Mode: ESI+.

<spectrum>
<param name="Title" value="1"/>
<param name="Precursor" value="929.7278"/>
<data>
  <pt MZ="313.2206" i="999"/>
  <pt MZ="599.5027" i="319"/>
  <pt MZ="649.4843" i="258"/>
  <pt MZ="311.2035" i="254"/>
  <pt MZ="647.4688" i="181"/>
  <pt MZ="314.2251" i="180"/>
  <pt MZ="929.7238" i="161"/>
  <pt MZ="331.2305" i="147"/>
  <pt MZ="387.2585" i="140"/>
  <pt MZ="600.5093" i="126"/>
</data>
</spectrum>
Unknown. Eluted at 10.3 min.

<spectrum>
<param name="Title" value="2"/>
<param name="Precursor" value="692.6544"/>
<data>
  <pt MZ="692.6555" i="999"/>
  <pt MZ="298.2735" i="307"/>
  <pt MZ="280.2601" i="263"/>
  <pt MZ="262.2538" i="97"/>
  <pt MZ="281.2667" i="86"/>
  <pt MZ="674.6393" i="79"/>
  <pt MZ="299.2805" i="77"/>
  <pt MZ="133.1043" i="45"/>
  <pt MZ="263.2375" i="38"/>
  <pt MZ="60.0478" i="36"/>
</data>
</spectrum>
No annotation. Eluted at 11.1 min.

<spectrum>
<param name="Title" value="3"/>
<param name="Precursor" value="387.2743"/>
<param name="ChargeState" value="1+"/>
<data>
  <pt MZ="205.1319" i="999" assignment="C10H18N2NaO+"/>
  <pt MZ="178.1215" i="171" assignment="C9H17NNaO+"/>
  <pt MZ="206.1358" i="104"/>
  <pt MZ="196.1310" i="29"/>
  <pt MZ="179.1242" i="25"/>
</data>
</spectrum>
The ion is C20H36N4NaO2+. (p = 0.98). Eluted at 4.1 min.

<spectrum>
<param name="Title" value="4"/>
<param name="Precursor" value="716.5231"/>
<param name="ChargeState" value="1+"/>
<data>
  <pt MZ="575.5026" i="999"/>
  <pt MZ="576.5087" i="455"/>
  <pt MZ="184.0743" i="155" assignment="C5H15NO4P+"/>
  <pt MZ="577.5151" i="122"/>
  <pt MZ="306.2787" i="80" assignment="C20H36NO+"/>
  <pt MZ="575.4458" i="77" assignment="C32H64O6P+"/>
  <pt MZ="137.1320" i="59" assignment="C10H17+"/>
  <pt MZ="239.2379" i="45" assignment="C16H31O+"/>
  <pt MZ="311.2622" i="41"/>
  <pt MZ="578.5164" i="39"/>
</data>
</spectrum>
The ion is C39H75NO8P+. Class: Glycerophospholipids. (p = 1.00). Eluted at 9.3 min.

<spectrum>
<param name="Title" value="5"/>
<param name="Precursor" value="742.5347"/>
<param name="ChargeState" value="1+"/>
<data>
  <pt MZ="601.5160" i="999"/>
  <pt MZ="602.5186" i="550" assignment="C38H68NO4+"/>
  <pt MZ="184.0746" i="272" assignment="C5H15NO4P+"/>
  <pt MZ="577.5173" i="120"/>
  <pt MZ="603.5305" i="110"/>
  <pt MZ="306.2766" i="101"/>
  <pt MZ="599.4970" i="92"/>
  <pt MZ="263.2404" i="66" assignment="C18H31O+"/>
  <pt MZ="265.2528" i="66" assignment="C18H33O+"/>
  <pt MZ="133.1020" i="58" assignment="C10H13+"/>
</data>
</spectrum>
The ion is C41H77NO8P+. Class: Glycerophospholipids. (p = 1.00). Eluted at 10.3 min.

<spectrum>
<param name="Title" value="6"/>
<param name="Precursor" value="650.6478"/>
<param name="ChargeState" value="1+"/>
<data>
  <pt MZ="650.6456" i="999" assignment="C42H84NO3+ precursor"/>
  <pt MZ="300.2921" i="355" assignment="C18H38NO2+"/>
  <pt MZ="282.2793" i="165" assignment="C18H36NO+"/>
  <pt MZ="264.2685" i="68" assignment="C18H34N+"/>
  <pt MZ="301.2925" i="55"/>
  <pt MZ="632.6444" i="55"/>
  <pt MZ="265.2612" i="50"/>
  <pt MZ="60.0468" i="47"/>
</data>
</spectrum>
Ion C42H84NO3+, likely [M+H]+ of C42H83NO3; structure open. Class: Sphingolipids. (p = 0.93). Eluted at 12.9 min.
Candidates for C42H83NO3 [M+H]+, with the chance of each: N-tetracosanoyl-3-ketodihydrosphingosine, CCCCCCCCCCCCCCCCCCCCCCCC(=O)NC(CO)C(=O)CCCCCCCCCCCCCCC 21%; something else 79%

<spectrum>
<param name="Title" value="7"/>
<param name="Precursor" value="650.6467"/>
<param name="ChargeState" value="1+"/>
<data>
  <pt MZ="650.6465" i="999" assignment="C42H84NO3+ precursor"/>
  <pt MZ="300.2901" i="336" assignment="C18H38NO2+"/>
  <pt MZ="282.2812" i="191" assignment="C18H36NO+"/>
  <pt MZ="301.2973" i="91"/>
  <pt MZ="264.2706" i="46" assignment="C18H34N+"/>
  <pt MZ="265.2542" i="37" assignment="C18H33O+"/>
  <pt MZ="283.2794" i="32"/>
  <pt MZ="368.3926" i="21" assignment="C24H50NO+"/>
  <pt MZ="632.6307" i="19"/>
  <pt MZ="392.3945" i="15" assignment="C26H50NO+"/>
</data>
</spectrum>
Ion C42H84NO3+, likely [M+H]+ of C42H83NO3; structure open. Class: Sphingolipids. (p = 0.95). Eluted at 12.9 min.
Candidates for C42H83NO3 [M+H]+, with the chance of each: N-tetracosanoyl-3-ketodihydrosphingosine, CCCCCCCCCCCCCCCCCCCCCCCC(=O)NC(CO)C(=O)CCCCCCCCCCCCCCC 21%; something else 79%

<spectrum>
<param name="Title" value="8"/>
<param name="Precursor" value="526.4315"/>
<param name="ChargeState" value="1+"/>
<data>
  <pt MZ="133.0862" i="999"/>
  <pt MZ="327.2010" i="554" assignment="C14H31O8+"/>
  <pt MZ="89.0609" i="464"/>
  <pt MZ="177.1146" i="309"/>
  <pt MZ="134.0899" i="181"/>
  <pt MZ="283.1779" i="106" assignment="C12H27O7+"/>
  <pt MZ="239.1492" i="100" assignment="C10H23O6+"/>
  <pt MZ="328.2087" i="95"/>
  <pt MZ="178.1114" i="66"/>
</data>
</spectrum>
Ion C27H60NO8+, likely [M+NH4]+ of C27H56O8; structure open. Class: Organooxygen compounds. (p = 0.97). Eluted at 8.1 min.
Candidates for C27H56O8 [M+NH4]+, with the chance of each: CCCCCCCCCCCCCOCCOCCOCCOCCOCCOCCOCCO 19%; CCCCCCCCCCCC(C)OCCOCCOCCOCCOCCOCCOCCO (in silico) 10%; something else 71%

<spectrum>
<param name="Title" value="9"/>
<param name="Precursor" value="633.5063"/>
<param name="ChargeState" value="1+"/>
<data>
  <pt MZ="633.5062" i="999" assignment="C37H70NaO6+ precursor"/>
  <pt MZ="523.4697" i="161" assignment="C31H64NaO4+"/>
  <pt MZ="383.3172" i="109"/>
  <pt MZ="545.4507" i="101"/>
  <pt MZ="355.2837" i="90"/>
  <pt MZ="405.2967" i="77" assignment="C23H42NaO4+"/>
  <pt MZ="377.2636" i="61"/>
  <pt MZ="524.4735" i="51"/>
  <pt MZ="211.2066" i="50" assignment="C14H27O+"/>
  <pt MZ="384.3264" i="36"/>
</data>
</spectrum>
Ion C37H70NaO6+, likely [M+Na]+ of C37H70O6; structure open. Class: Glycerolipids. (p = 0.99). Eluted at 10.6 min.

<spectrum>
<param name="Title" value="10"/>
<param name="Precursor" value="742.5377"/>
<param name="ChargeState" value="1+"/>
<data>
  <pt MZ="601.5197" i="999" assignment="C39H69O4+"/>
  <pt MZ="602.5216" i="427"/>
  <pt MZ="184.0748" i="276" assignment="C5H15NO4P+"/>
  <pt MZ="603.5298" i="129"/>
  <pt MZ="577.5210" i="105" assignment="C37H69O4+"/>
  <pt MZ="306.2784" i="68" assignment="C20H36NO+"/>
  <pt MZ="599.4993" i="62"/>
  <pt MZ="263.2371" i="51" assignment="C18H31O+"/>
  <pt MZ="265.2547" i="48" assignment="C18H33O+"/>
  <pt MZ="109.1023" i="47" assignment="C8H13+"/>
</data>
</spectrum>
The ion is C41H77NO8P+. Class: Glycerophospholipids. (p = 0.99). Eluted at 10.1 min.

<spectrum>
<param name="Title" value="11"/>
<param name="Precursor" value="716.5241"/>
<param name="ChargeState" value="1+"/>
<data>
  <pt MZ="575.5049" i="999" assignment="C37H67O4+"/>
  <pt MZ="576.5095" i="474"/>
  <pt MZ="184.0742" i="151" assignment="C5H15NO4P+"/>
  <pt MZ="577.5169" i="106"/>
  <pt MZ="306.2801" i="81" assignment="C20H36NO+"/>
  <pt MZ="265.2549" i="56" assignment="C18H33O+"/>
  <pt MZ="263.2390" i="47" assignment="C18H31O+"/>
  <pt MZ="282.2779" i="46" assignment="C18H36NO+"/>
  <pt MZ="239.2368" i="44" assignment="C16H31O+"/>
  <pt MZ="578.5247" i="43"/>
</data>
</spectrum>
The ion is C39H75NO8P+. Class: Glycerophospholipids. (p = 1.00). Eluted at 9.3 min.

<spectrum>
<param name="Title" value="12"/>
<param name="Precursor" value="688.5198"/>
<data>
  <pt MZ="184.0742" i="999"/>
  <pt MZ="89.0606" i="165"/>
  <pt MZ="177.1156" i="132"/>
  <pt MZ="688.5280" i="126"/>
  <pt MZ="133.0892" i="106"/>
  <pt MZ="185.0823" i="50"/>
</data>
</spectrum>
Unassigned. Eluted at 7.8 min.

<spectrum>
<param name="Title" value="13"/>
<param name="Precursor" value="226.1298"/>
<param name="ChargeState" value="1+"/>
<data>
  <pt MZ="127.0400" i="999" assignment="C6H7O3+ (C2H13NO3 lost)"/>
  <pt MZ="85.0299" i="852" assignment="C4H5O2+"/>
  <pt MZ="145.0511" i="430" assignment="C6H9O4+ (C2H11NO2 lost)"/>
  <pt MZ="97.0293" i="234" assignment="C5H5O2+"/>
  <pt MZ="115.0401" i="165" assignment="C5H7O3+"/>
  <pt MZ="99.0454" i="163" assignment="C5H7O2+"/>
  <pt MZ="101.0239" i="98" assignment="C4H5O3+"/>
  <pt MZ="109.0301" i="85" assignment="C6H5O2+"/>
  <pt MZ="69.0355" i="84" assignment="C4H5O+"/>
  <pt MZ="163.0603" i="77" assignment="C6H11O5+ (C2H9NO lost)"/>
</data>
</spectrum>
Ion C8H20NO6+, likely [M+NH4]+ of C8H16O6; structure open. (p = 0.99). Eluted at 0.4 min.
Candidates for C8H16O6 [M+NH4]+, with the chance of each: Eleutheroside C, CCOC1OC(CO)C(O)C(O)C1O 45%; Ethyl beta-d-galactofuranoside, CCOC1OC(C(O)CO)C(O)C1O 13%; something else 42%

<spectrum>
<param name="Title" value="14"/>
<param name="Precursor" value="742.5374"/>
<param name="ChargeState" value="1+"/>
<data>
  <pt MZ="601.5196" i="999" assignment="C39H69O4+"/>
  <pt MZ="602.5224" i="446"/>
  <pt MZ="603.5267" i="105"/>
  <pt MZ="263.2375" i="50" assignment="C18H31O+"/>
  <pt MZ="577.5201" i="47" assignment="C37H69O4+"/>
  <pt MZ="306.2805" i="45" assignment="C20H36NO+"/>
  <pt MZ="265.2525" i="42" assignment="C18H33O+"/>
  <pt MZ="337.2739" i="39"/>
  <pt MZ="308.2952" i="33"/>
  <pt MZ="599.5093" i="25"/>
</data>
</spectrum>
Lipid: PE 36:3 (C41H76NO8P, [M+H]+). Eluted at 9.5 min.

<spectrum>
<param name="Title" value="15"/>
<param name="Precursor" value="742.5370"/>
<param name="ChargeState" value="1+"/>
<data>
  <pt MZ="601.5195" i="999" assignment="C39H69O4+"/>
  <pt MZ="602.5236" i="467"/>
  <pt MZ="603.5305" i="148"/>
  <pt MZ="577.5226" i="130" assignment="C37H69O4+"/>
  <pt MZ="599.5010" i="96"/>
  <pt MZ="306.2794" i="90" assignment="C20H36NO+"/>
  <pt MZ="265.2534" i="78" assignment="C18H33O+"/>
  <pt MZ="308.2944" i="76" assignment="C20H38NO+"/>
  <pt MZ="263.2374" i="70" assignment="C18H31O+"/>
  <pt MZ="337.2733" i="51" assignment="C21H37O3+"/>
</data>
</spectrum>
PE 36:3, C41H76NO8P, [M+H]+; phosphatidylethanolamine by its class-specific fragments. Eluted at 9.5 min.

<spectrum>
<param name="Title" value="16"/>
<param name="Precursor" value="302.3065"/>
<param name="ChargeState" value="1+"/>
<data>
  <pt MZ="302.3067" i="999" assignment="C18H40NO2+ precursor"/>
  <pt MZ="284.2952" i="194" assignment="C18H38NO+ (H2O lost)"/>
  <pt MZ="88.0784" i="46"/>
  <pt MZ="106.0884" i="41"/>
</data>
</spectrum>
The ion is C18H40NO2+. (p = 1.00). Eluted at 6.4 min.

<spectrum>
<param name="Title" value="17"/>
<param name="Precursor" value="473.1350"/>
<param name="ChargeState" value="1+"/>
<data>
  <pt MZ="156.0777" i="999" assignment="C6H10N3O2+"/>
  <pt MZ="473.1344" i="838" assignment="C18H25N4O9S+ precursor"/>
  <pt MZ="254.1043" i="532" assignment="C12H16NO5+"/>
  <pt MZ="353.0925" i="498"/>
  <pt MZ="108.0452" i="334" assignment="C6H6NO+"/>
  <pt MZ="156.0126" i="321" assignment="C6H6NO2S+"/>
  <pt MZ="311.0807" i="272"/>
  <pt MZ="202.1073" i="207"/>
  <pt MZ="218.0273" i="177"/>
  <pt MZ="318.0641" i="177"/>
</data>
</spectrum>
Ion C18H25N4O9S+, likely [M+H]+ of C18H24N4O9S; structure open. Class: Benzene and substituted derivatives. (p = 0.99). Eluted at 3.7 min.
Candidates for C18H24N4O9S [M+H]+, with the chance of each: COc1cc(NS(=O)(=O)c2ccc(NC3OC(CO)C(O)C(O)C3O)cc2)nc(OC)n1 (in silico) 18%; something else 82%

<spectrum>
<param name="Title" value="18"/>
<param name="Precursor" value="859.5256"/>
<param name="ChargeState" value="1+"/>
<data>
  <pt MZ="283.0200" i="999" assignment="C6H13NaO9P+"/>
  <pt MZ="859.5306" i="299" assignment="C43H81NaO13P+ precursor"/>
  <pt MZ="577.5200" i="157"/>
  <pt MZ="578.5260" i="114"/>
  <pt MZ="284.0210" i="62"/>
  <pt MZ="599.5034" i="51"/>
  <pt MZ="601.5094" i="38"/>
  <pt MZ="579.5252" i="33"/>
  <pt MZ="184.0753" i="29"/>
  <pt MZ="265.0082" i="29"/>
</data>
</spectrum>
Ion C43H81NaO13P+, likely [M+Na]+ of C43H81O13P; structure open. Class: Glycerophospholipids. (p = 0.97). Eluted at 9.6 min.

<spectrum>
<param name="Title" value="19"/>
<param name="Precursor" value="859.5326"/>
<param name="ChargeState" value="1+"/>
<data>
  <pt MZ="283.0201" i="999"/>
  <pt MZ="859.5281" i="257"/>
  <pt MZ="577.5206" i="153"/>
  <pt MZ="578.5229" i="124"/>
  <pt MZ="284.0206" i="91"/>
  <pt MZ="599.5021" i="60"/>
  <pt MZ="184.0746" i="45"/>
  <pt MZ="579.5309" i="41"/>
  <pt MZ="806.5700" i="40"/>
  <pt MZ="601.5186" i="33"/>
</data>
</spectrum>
Ion C43H81NaO13P+, likely [M+Na]+ of C43H81O13P; structure open. (p = 0.96). Eluted at 9.5 min.

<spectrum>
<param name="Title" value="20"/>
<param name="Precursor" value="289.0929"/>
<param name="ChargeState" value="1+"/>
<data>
  <pt MZ="127.0396" i="999" assignment="C6H7O3+"/>
  <pt MZ="109.0297" i="533" assignment="C6H5O2+"/>
  <pt MZ="97.0303" i="175" assignment="C5H5O2+"/>
  <pt MZ="85.0312" i="108"/>
  <pt MZ="81.0336" i="101" assignment="C5H5O+"/>
  <pt MZ="99.0450" i="99" assignment="C5H7O2+"/>
  <pt MZ="169.0491" i="90" assignment="C8H9O4+"/>
  <pt MZ="135.0448" i="82" assignment="C8H7O2+"/>
  <pt MZ="139.0401" i="76" assignment="C7H7O3+"/>
  <pt MZ="223.0615" i="76" assignment="C11H11O5+ (CH6O3 lost)"/>
</data>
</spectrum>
The ion is C12H17O8+. (p = 1.00). Eluted at 0.3 min.

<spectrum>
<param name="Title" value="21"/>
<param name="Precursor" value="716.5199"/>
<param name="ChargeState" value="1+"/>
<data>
  <pt MZ="184.0750" i="999"/>
  <pt MZ="575.5039" i="956" assignment="C37H67O4+"/>
  <pt MZ="576.5056" i="426"/>
  <pt MZ="577.5154" i="170"/>
  <pt MZ="306.2830" i="164" assignment="C20H36NO+"/>
  <pt MZ="203.0516" i="92"/>
  <pt MZ="601.5237" i="86"/>
  <pt MZ="263.2335" i="70"/>
  <pt MZ="185.0787" i="68"/>
  <pt MZ="337.2731" i="62" assignment="C21H37O3+"/>
</data>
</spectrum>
The ion is C39H75NO8P+. Class: Glycerophospholipids. (p = 1.00). Eluted at 9.9 min.

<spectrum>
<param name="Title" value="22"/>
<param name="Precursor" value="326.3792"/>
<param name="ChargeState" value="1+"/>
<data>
  <pt MZ="326.3791" i="999" assignment="C22H48N+ precursor"/>
  <pt MZ="186.2225" i="217" assignment="C12H28N+"/>
  <pt MZ="187.2263" i="30"/>
  <pt MZ="184.2067" i="18" assignment="C12H26N+"/>
</data>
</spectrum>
[M]+ of C22H48N: Didecyl-dimethylammonium, CCCCCCCCCC[N+](C)(C)CCCCCCCCCC, or an isomer much like it. Class: Organonitrogen compounds. (p = 0.96). Eluted at 7.9 min.
Candidates for C22H48N [M]+, with the chance of each: Didecyl-dimethylammonium, CCCCCCCCCC[N+](C)(C)CCCCCCCCCC 96%; something else 4%

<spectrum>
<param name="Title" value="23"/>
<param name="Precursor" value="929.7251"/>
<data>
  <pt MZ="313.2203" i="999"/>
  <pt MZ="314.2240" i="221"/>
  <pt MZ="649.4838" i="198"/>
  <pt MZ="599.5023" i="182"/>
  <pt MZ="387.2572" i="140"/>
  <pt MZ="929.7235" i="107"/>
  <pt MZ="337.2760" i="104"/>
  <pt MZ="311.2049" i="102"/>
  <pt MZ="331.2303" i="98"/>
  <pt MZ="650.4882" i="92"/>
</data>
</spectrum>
Unassigned. Eluted at 10.5 min.

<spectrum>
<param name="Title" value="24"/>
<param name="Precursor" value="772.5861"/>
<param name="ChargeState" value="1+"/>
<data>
  <pt MZ="603.5344" i="999"/>
  <pt MZ="184.0745" i="590" assignment="C5H15NO4P+"/>
  <pt MZ="604.5406" i="324"/>
  <pt MZ="628.5377" i="215"/>
  <pt MZ="605.5385" i="147"/>
  <pt MZ="170.0591" i="123" assignment="C4H13NO4P+"/>
  <pt MZ="195.0015" i="110"/>
  <pt MZ="601.5118" i="90"/>
  <pt MZ="265.2557" i="81" assignment="C18H33O+"/>
  <pt MZ="772.5886" i="77" assignment="C43H83NO8P+ precursor"/>
</data>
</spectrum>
The ion is C43H83NO8P+. Class: Glycerophospholipids. (p = 0.99). Eluted at 10.1 min.

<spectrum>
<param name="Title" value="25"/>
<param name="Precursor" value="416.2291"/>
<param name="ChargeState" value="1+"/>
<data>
  <pt MZ="216.1242" i="999" assignment="C10H18NO4+"/>
  <pt MZ="159.0665" i="277" assignment="C7H11O4+"/>
  <pt MZ="123.1177" i="180" assignment="C9H15+"/>
  <pt MZ="416.2288" i="179" assignment="C20H34NO8+ precursor"/>
  <pt MZ="217.1281" i="91"/>
  <pt MZ="115.0416" i="89"/>
  <pt MZ="242.1408" i="68" assignment="C12H20NO4+"/>
  <pt MZ="99.0439" i="64" assignment="C5H7O2+"/>
  <pt MZ="102.0923" i="43" assignment="C5H12NO+"/>
  <pt MZ="176.0934" i="34"/>
</data>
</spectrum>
Ion C20H34NO8+, likely [M+H]+ of C20H33NO8; structure open. (p = 0.92). Eluted at 3.4 min.

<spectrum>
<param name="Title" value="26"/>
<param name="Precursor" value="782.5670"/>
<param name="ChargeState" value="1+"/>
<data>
  <pt MZ="782.5668" i="999" assignment="C42H82NNaO8P+ precursor"/>
  <pt MZ="184.0745" i="967"/>
  <pt MZ="146.9826" i="928" assignment="C2H5NaO4P+"/>
  <pt MZ="723.4927" i="649" assignment="C39H73NaO8P+ (C3H9N lost)"/>
  <pt MZ="599.5005" i="535"/>
  <pt MZ="577.5210" i="374"/>
  <pt MZ="724.4980" i="271"/>
  <pt MZ="600.5048" i="226"/>
  <pt MZ="578.5207" i="135"/>
  <pt MZ="86.0981" i="83" assignment="C5H12N+"/>
</data>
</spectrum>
The ion is C42H82NNaO8P+. Class: Glycerophospholipids. (p = 0.97). Eluted at 13.2 min.

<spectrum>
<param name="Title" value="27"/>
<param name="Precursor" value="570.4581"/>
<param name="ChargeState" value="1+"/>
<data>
  <pt MZ="133.0870" i="999" assignment="C6H13O3+"/>
  <pt MZ="371.2276" i="507" assignment="C16H35O9+"/>
  <pt MZ="177.1124" i="492" assignment="C8H17O4+"/>
  <pt MZ="89.0610" i="415" assignment="C4H9O2+"/>
  <pt MZ="134.0905" i="135"/>
  <pt MZ="372.2300" i="132"/>
  <pt MZ="327.2056" i="97" assignment="C14H31O8+"/>
  <pt MZ="553.4313" i="65" assignment="C29H61O9+ (NH3 lost)"/>
  <pt MZ="354.2318" i="61"/>
  <pt MZ="221.1359" i="57" assignment="C17H17+"/>
</data>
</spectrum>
Ion C29H64NO9+, likely [M+NH4]+ of C29H60O9; structure open. Class: Organooxygen compounds. (p = 0.94). Eluted at 8.1 min.
Candidates for C29H60O9 [M+NH4]+, with the chance of each: CCCCCCCCCCCC(C)OCCOCCOCCOCCOCCOCCOCCOCCO 26%; CCCCCCCCCCCCCOCCOCCOCCOCCOCCOCCOCCOCCO 14%; CCCCCCCCCCC(CC)OCCOCCOCCOCCOCCOCCOCCOCCO (in silico) 4%; CCCCCCC(CCCCCC)OCCOCCOCCOCCOCCOCCOCCOCCO (in silico) 3%; something else 53%

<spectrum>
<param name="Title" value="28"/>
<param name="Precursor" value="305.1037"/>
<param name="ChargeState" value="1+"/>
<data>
  <pt MZ="203.0343" i="999" assignment="C11H7O4+ (*Oc1c2ccoc2cc2oc(=O)ccc12)"/>
  <pt MZ="204.0377" i="172"/>
  <pt MZ="147.0452" i="169" assignment="C9H7O2+"/>
  <pt MZ="159.0399" i="56"/>
  <pt MZ="263.0786" i="51"/>
  <pt MZ="131.0524" i="49"/>
</data>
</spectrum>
[M+H]+, C16H16O6, CC(C)(O)C(O)COc1c2ccoc2cc2oc(=O)ccc12, Oxypeucedanin [level 2]. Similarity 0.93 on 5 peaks. Eluted at 4.6 min.

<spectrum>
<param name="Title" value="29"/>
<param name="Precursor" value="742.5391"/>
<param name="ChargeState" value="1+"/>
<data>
  <pt MZ="601.5198" i="999" assignment="C39H69O4+"/>
  <pt MZ="602.5229" i="395"/>
  <pt MZ="577.5198" i="315"/>
  <pt MZ="603.5310" i="233"/>
  <pt MZ="599.5020" i="142"/>
  <pt MZ="306.2815" i="120" assignment="C20H36NO+"/>
  <pt MZ="308.2934" i="88"/>
  <pt MZ="170.0613" i="62" assignment="C11H8NO+"/>
  <pt MZ="578.5214" i="57"/>
  <pt MZ="265.2523" i="54" assignment="C18H33O+"/>
</data>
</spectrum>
Lipid: PE 36:3 (C41H76NO8P, [M+H]+). Eluted at 9.4 min.

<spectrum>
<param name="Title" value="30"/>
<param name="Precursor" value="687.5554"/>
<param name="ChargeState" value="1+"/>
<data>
  <pt MZ="687.5550" i="999" assignment="C41H76NaO6+ precursor"/>
  <pt MZ="383.3133" i="113" assignment="C21H44NaO4+"/>
  <pt MZ="409.3304" i="107"/>
  <pt MZ="405.2977" i="97" assignment="C23H42NaO4+"/>
  <pt MZ="577.5177" i="95"/>
  <pt MZ="410.3355" i="86"/>
  <pt MZ="599.5016" i="67"/>
  <pt MZ="431.3057" i="51"/>
  <pt MZ="578.5236" i="45"/>
  <pt MZ="685.4327" i="41"/>
</data>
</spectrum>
Ion C41H76NaO6+, likely [M+Na]+ of C41H76O6; structure open. (p = 0.96). Eluted at 12.5 min.

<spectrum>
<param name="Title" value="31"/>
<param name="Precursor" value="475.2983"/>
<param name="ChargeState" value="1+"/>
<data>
  <pt MZ="363.1719" i="999" assignment="C20H28O4P+"/>
  <pt MZ="307.1103" i="930" assignment="C16H20O4P+"/>
  <pt MZ="251.0477" i="833" assignment="C12H12O4P+"/>
  <pt MZ="364.1765" i="189"/>
  <pt MZ="308.1121" i="165"/>
  <pt MZ="252.0486" i="106"/>
  <pt MZ="419.2380" i="104" assignment="C24H36O4P+ (C4H8 lost)"/>
  <pt MZ="253.0535" i="45"/>
  <pt MZ="175.0193" i="37"/>
</data>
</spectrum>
Ion C28H44O4P+, likely [M+H]+ of C28H43O4P; structure open. Class: Organic phosphoric acids and derivatives. (p = 0.90). Eluted at 8.3 min.
Candidates for C28H43O4P [M+H]+, with the chance of each: bis(2,4-ditert-butylphenyl) hydrogen phosphate, CC(C)(C)c1ccc(OP(=O)(O)Oc2ccc(C(C)(C)C)cc2C(C)(C)C)c(C(C)(C)C)c1 30%; bis(2,6-ditert-butylphenyl) hydrogen phosphate, CC(C)(C)c1cccc(C(C)(C)C)c1OP(=O)(O)Oc1c(C(C)(C)C)cccc1C(C)(C)C 7%; CC(C)(C)CC(C)(C)c1ccc(OP(=O)(O)Oc2ccc(C(C)(C)CC(C)(C)C)cc2)cc1 4%; bis(3,5-ditert-butylphenyl) hydrogen phosphate, CC(C)(C)c1cc(OP(=O)(O)Oc2cc(C(C)(C)C)cc(C(C)(C)C)c2)cc(C(C)(C)C)c1 3%; something else 56%

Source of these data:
Source given for the study: food metagenome
MS platform: maXis
Preparation in this study: Standard ethanol extraction of liquid foods; C18 reversed-phase UHPLC on a Bruker maXis Impact, positive polarity data-dependent MS/MS.
Run details: material: Soft_drink_cola_type; method: C18 RP-UHPLC, positive mode, maXis Impact; extract: ethanol
Dataset: GFOP - Food - Plate8 normalLQ
